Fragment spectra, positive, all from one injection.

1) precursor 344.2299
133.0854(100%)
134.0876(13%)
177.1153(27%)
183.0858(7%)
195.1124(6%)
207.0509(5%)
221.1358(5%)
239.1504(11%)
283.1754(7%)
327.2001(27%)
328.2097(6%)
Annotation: Peaks explained: 327.2001 C14H31O8+, 283.1754 C12H27O7+, 183.0858 C6H15O6+, 133.0854 C6H13O3+. Composition C14H34NO8+; not identified further. Likely class: Organooxygen compounds. Observed at 2.5 min.

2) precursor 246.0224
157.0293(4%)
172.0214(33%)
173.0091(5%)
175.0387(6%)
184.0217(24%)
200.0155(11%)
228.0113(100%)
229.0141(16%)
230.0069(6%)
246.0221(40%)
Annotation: Fragment formulas: 200.0155 C11H6NOS+, 184.0217 C11H6NS+, 175.0387 C10H7O3+, 172.0214 C10H6NS+. Likely formula C12H7NO3S ([M+H]+, ion C12H8NO3S+). Observed at 4.0 min.

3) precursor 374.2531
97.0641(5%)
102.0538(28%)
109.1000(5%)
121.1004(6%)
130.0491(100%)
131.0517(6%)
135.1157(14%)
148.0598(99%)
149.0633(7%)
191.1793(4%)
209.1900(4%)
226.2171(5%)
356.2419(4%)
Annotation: Likely formula C19H35NO6 ([M+H]+, ion C19H36NO6+). Likely class: Carboxylic acids and derivatives. Observed at 5.4 min.
Structure candidates for C19H35NO6 [M+H]+, most likely first: 3-hydroxytetradecanoyl glutamic acid, CCCCCCCCCCCC(O)CC(=O)NC(CCC(=O)O)C(=O)O (in silico) (12%); not listed (88%)

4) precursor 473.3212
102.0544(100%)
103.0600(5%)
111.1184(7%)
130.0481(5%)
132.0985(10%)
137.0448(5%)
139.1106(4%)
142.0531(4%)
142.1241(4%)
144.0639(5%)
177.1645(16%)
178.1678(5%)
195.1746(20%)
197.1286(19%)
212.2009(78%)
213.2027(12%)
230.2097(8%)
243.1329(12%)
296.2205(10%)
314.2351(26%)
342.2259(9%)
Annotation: Likely formula C24H44N2O7 ([M+H]+, ion C24H45N2O7+). Likely class: Carboxylic acids and derivatives. Observed at 5.6 min.
Structure candidates for C24H44N2O7 [M+H]+, most likely first: CCCCCCCCCCC(O)CC(=O)NC(CCC(=O)O)C(=O)NC(CC(C)C)C(=O)O (in silico) (6%); CCCCCCCCCCC(O)CC(=O)NC(CCC(=O)O)C(=O)NC(C(=O)O)C(C)CC (in silico) (4%); not listed (90%)

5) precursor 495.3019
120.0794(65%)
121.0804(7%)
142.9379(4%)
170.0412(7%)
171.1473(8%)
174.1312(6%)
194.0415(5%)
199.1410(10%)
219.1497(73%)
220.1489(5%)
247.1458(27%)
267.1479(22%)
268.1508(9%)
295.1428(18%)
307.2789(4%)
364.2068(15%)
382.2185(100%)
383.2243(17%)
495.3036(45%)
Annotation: Likely formula C24H44N2O7 ([M+Na]+, ion C24H44N2NaO7+). Likely class: Carboxylic acids and derivatives. Another ion of the same compound would help confirm this. Observed at 5.6 min.

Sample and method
Organism: Actinomycetes
Dataset: T ISH SEVEN STRAIN MODELLING
